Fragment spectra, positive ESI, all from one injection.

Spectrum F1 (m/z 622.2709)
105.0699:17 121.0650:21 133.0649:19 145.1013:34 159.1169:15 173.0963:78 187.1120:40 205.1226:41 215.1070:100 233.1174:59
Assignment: Best ion formula, uncertain: C27H44NO15+. Estimated probability 0.51. Retention 184 s.
Peak formulas, by exact mass: 233.1174 C14H17O3+; 215.1070 C14H15O2+; 205.1226 C13H17O2+; 187.1120 C13H15O+; 173.0963 C12H13O+; 159.1169 C12H15+; 145.1013 C11H13+; 133.0649 C9H9O+; 121.0650 C8H9O+; 105.0699 C8H9+

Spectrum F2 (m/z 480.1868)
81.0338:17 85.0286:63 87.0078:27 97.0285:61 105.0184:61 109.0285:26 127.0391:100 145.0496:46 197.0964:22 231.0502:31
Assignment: Likely formula C23H26O10 ([M+NH4]+, ion C23H30NO10+). Estimated probability 0.97. Retention 186 s.
Peak formulas, by exact mass: 231.0502 C9H11O7+; 197.0964 C14H13O+; 145.0496 C6H9O4+; 127.0391 C6H7O3+; 109.0285 C6H5O2+; 105.0184 C3H5O4+; 97.0285 C5H5O2+; 87.0078 C3H3O3+; 85.0286 C4H5O2+; 81.0338 C5H5O+
Chance of each structure for C23H26O10 [M+NH4]+: O=C(O)CC(=O)OCC1OC(OC(c2ccccc2)C(O)c2ccccc2)C(O)C(O)C1O (in silico) 16%; something else 84%

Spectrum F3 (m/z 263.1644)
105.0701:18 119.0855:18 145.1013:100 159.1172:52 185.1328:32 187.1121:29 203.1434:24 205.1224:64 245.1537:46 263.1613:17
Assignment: The ion is C16H23O3+. Estimated probability 0.99. Retention 188 s.
Peak formulas, by exact mass: 263.1613 precursor; 245.1537 C16H21O2+ loss of H2O; 205.1224 C13H17O2+ loss of C3H6O; 203.1434 C14H19O+ loss of C2H4O2; 187.1121 C13H15O+ loss of C3H8O2; 185.1328 C14H17+ loss of C2H6O3; 159.1172 C12H15+; 145.1013 C11H13+; 119.0855 C9H11+; 105.0701 C8H9+

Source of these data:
Organism: Cucumis melo
Instrument: q-exactive
Treatment: untreated seeds (control)
Material: leaf
Time: 45 days plant
Dataset: Bacterized plants 2 - control and 3610
Accession: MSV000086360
